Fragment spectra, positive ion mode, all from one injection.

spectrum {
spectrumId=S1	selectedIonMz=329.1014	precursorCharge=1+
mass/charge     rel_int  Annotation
    329.105          93 C18H17O6+ precursor
    312.095         100
    311.092        1000 C18H15O5+ loss of H2O
    294.084          58
    293.081         633 C18H13O4+ loss of 2 H2O
    269.081         524 C16H13O4+ loss of C2H4O2
    244.753          43
    125.147          46
    118.860          44
}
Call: Best ion formula, uncertain: C18H17O6+. Estimated probability 0.82. RT 3.5 min.
Structure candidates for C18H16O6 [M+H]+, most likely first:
0.07 Cc1ccc2c(c1O)C(=O)c1c(cc(O)c(C(=O)O)c1C)C2(C)O
0.04 Wailupemycin L, CC(O)=c1c(=O)cc2oc(CC(O)CC(=O)O)cc3cccc1c3-2
0.89 something else

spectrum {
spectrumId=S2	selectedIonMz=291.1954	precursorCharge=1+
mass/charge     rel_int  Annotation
    291.195        1000 C18H27O3+ precursor
    273.184         440 C18H25O2+ loss of H2O
    199.112          67
    175.112         110  C12H15O+
    166.086         108
    165.092          98 C10H13O2+
    163.112         147  C11H15O+
    161.096          76  C11H13O+
    159.117         115   C12H15+
    157.102          91   C12H13+
    149.097         197  C10H13O+
    147.080         149  C10H11O+
    145.101         193   C11H13+
    135.081         197   C9H11O+
    131.086         199   C10H11+
    125.096          85   C8H13O+
    123.080          90   C8H11O+
    121.101         168    C9H13+
    121.065         117    C8H9O+
    120.100          71
    119.086         128    C9H11+
    109.065         223    C7H9O+
    107.086         135    C8H11+
    105.070          78     C8H9+
     97.101         102    C7H13+
     95.086         144    C7H11+
     95.049         161    C6H7O+
     93.070         210     C7H9+
     83.085          81    C6H11+
     81.070         273     C6H9+
     79.055         145     C6H7+
     71.050          83    C4H7O+
     69.070         102     C5H9+
     67.055         176     C5H7+
     57.034          95    C3H5O+
     55.055         103     C4H7+
}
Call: The ion is C18H27O3+. Estimated probability 1.00. RT 3.6 min.

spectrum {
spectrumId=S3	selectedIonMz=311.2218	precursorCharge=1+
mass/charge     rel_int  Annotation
    293.212         451 C18H29O3+ loss of H2O
    275.201         645 C18H27O2+ loss of 2 H2O
    257.190         158 C18H25O+ loss of 3 H2O
    221.154         208 C14H21O2+ loss of C4H10O2
    203.143         165
    185.133         210
    163.112         283  C11H15O+
    149.096         164  C10H13O+
    147.117         208   C11H15+
    145.101         157   C11H13+
    137.096         140   C9H13O+
    133.101         429   C10H13+
    131.085         140   C10H11+
    127.075         517  C7H11O2+
    125.096         265   C8H13O+
    123.081         185   C8H11O+
    123.043         166
    121.101         230    C9H13+
    119.085         244    C9H11+
    111.081         162   C7H11O+
    109.101         166    C8H13+
    109.065         223    C7H9O+
    107.085         299    C8H11+
    105.070         302     C8H9+
     99.080        1000   C6H11O+
     97.065         162    C6H9O+
     95.086         397    C7H11+
     93.070         314     C7H9+
     91.054         176     C7H7+
     85.065         143    C5H9O+
     81.070         411     C6H9+
     79.055         193     C6H7+
     71.049         186    C4H7O+
     67.055         165     C5H7+
     57.034         250    C3H5O+
     55.018         131    C3H3O+
}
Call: The ion is C18H31O4+. Estimated probability 1.00. RT 3.6 min.

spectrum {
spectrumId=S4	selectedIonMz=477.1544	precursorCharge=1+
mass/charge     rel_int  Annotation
    459.145         127 C27H23O7+ loss of H2O
    442.136          27
    441.132         141
    431.147          20
    424.127         160
    423.123        1000 C27H19O5+ loss of 3 H2O
    414.143          25
    413.139          84 C26H21O5+ loss of CH2O2 + H2O
    405.113          49 C27H17O4+ loss of H8O4
    395.128          93 C26H19O4+ loss of CH6O4
    381.112          51 C25H17O4+ loss of C2H8O4
    367.133          30
    353.117          42 C24H17O3+
    251.070          54 C16H11O3+
}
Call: Likely formula C27H24O8 ([M+H]+, ion C27H25O8+). Estimated probability 0.90. RT 3.6 min.

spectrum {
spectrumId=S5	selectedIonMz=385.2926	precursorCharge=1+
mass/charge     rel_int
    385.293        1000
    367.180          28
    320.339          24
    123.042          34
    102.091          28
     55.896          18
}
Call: Unknown. RT 3.6 min.

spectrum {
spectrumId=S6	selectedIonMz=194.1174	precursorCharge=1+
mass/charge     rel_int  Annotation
    194.117        1000 C11H16NO2+ precursor
    189.043          48
    171.032          21
    167.086          34
    135.116          25 C10H15+ loss of CHNO2
    135.044         617 C8H7O2+ loss of C3H9N
    107.086          21
    107.049          27 C7H7O+ loss of C4H9NO
    101.061          17
     93.070          24
     85.914          16
     84.960          43
     81.070          22
     68.898          16
     58.066         169    C3H8N+
     56.965          27
}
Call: The ion is C11H16NO2+. Estimated probability 1.00. RT 3.6 min.
Structure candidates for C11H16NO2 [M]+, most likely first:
0.30 (4-carboxyphenyl)methyl-trimethylazanium, C[N+](C)(C)Cc1ccc(C(=O)O)cc1
0.70 something else

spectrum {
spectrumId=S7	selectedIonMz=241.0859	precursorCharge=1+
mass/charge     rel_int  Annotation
    241.086         803 C15H13O3+ precursor
    223.074          53
    214.094          44
    213.091         474 C14H13O2+ loss of CO
    200.079          66
    199.075        1000 C13H11O2+ loss of C2H2O
    195.080         127 C14H11O+ loss of CH2O2
    167.085          53 C13H11+ loss of C2H2O3
    164.127          40
    147.044         563 C9H7O2+ loss of C6H6O
    119.049         263    C8H7O+
}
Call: Likely formula C15H12O3 ([M+H]+, ion C15H13O3+). Estimated probability 0.78. RT 3.6 min.
Structure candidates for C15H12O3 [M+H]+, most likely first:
0.06 2,3-bis(4-hydroxyphenyl)prop-2-enal, O=CC(=Cc1ccc(O)cc1)c1ccc(O)cc1
0.03 3,3-bis(4-hydroxyphenyl)prop-2-enal, O=CC=C(c1ccc(O)cc1)c1ccc(O)cc1
0.03 3-(4-hydroxyphenyl)-1H-isochromen-7-ol, Oc1ccc(C2=Cc3ccc(O)cc3CO2)cc1
0.88 something else

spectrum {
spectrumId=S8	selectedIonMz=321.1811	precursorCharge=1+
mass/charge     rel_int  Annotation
    321.179          77 C17H25N2O4+ precursor
    304.175          24
    303.170         243 C17H23N2O3+ loss of H2O
    293.186          67 C16H25N2O3+ loss of CO
    285.160          38
    276.178          27
    275.176         326 C16H23N2O2+ loss of CH2O2
    261.158          58
    233.165          76 C14H21N2O+ loss of C3H4O3
    196.097         268 C10H14NO3+
    179.089          34
    178.086         525 C10H12NO2+
    169.105          41
    168.102        1000 C9H14NO2+
    151.095          26
    150.091         757  C9H12NO+
    136.076         183  C8H10NO+
    134.096          32
    127.095          20
    126.091         510  C7H12NO+
    108.081         586   C7H10N+
     83.086         264    C6H11+
     55.055          92     C4H7+
}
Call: Likely formula C17H24N2O4 ([M+H]+, ion C17H25N2O4+). Estimated probability 0.92. RT 3.6 min.

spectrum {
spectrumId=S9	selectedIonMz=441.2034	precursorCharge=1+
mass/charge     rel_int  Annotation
    282.811          48
    265.156         229 C14H21N2O3+
    178.058          82
    177.055        1000 C10H9O3+ feruloyl acylium
    176.980          50
    145.028         202   C9H5O2+
    102.849          39
     78.035          40    C5H4N+
}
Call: [M+H]+ of C24H28N2O6: Diferuloyl putrescine, COc1cc(C=CC(=O)NCCCCNC(=O)C=Cc2ccc(O)c(OC)c2)ccc1O. Estimated probability 0.93. RT 3.7 min.
Structure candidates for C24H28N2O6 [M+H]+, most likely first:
0.93 Diferuloyl putrescine, COc1cc(C=CC(=O)NCCCCNC(=O)C=Cc2ccc(O)c(OC)c2)ccc1O
0.07 something else

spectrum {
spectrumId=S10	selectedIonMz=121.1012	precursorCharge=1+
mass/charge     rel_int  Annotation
    121.101         805 C9H13+ precursor
    105.070          78 C8H9+ loss of CH4
     97.008          80
     95.049          32
     94.073          39
     93.070        1000 C7H9+ loss of C2H4
     91.054          91 C7H7+ loss of C2H6
     80.058          29
     79.054         591 C6H7+ loss of C3H6
     67.055         212 C5H7+ loss of C4H6
     55.055          63 C4H7+ loss of C5H6
}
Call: The ion is C9H13+. May be an in-source fragment. Estimated probability 1.00. RT 3.7 min.

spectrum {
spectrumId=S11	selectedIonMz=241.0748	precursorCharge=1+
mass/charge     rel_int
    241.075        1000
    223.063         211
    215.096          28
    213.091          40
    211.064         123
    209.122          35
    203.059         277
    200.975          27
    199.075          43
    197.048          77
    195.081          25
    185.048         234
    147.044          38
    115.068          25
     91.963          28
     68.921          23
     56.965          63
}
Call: No annotation. RT 3.7 min.

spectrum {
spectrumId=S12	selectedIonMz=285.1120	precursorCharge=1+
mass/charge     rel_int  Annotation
    285.111          79 C17H17O4+ precursor
    267.102         404 C17H15O3+ loss of H2O
    249.091         155 C17H13O2+ loss of 2 H2O
    200.079         108
    199.075        1000 C13H11O2+ loss of C4H6O2
    159.976          57
    147.080         358  C10H11O+
    145.065          88   C10H9O+
    121.065         254    C8H9O+
    119.086         109    C9H11+
    107.049         146    C7H7O+
     97.030          55
}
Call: Likely formula C17H16O4 ([M+H]+, ion C17H17O4+). Estimated probability 0.93. RT 3.7 min.

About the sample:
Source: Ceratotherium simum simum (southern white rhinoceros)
Acquired on: Q Exactive
Preparation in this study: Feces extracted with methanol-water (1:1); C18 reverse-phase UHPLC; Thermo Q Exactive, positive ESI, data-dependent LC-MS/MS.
Sample metadata: latitude and longitude as deposited: 32.88 N, 117.23 W; setting: zoo; sex: female; material: feces; health: healthy; extract: methanol-water (1:1); method: C18 reverse phase, positive ESI, Q Exactive
Study: SD Zoo - Rhino fecal samples 2019
MassIVE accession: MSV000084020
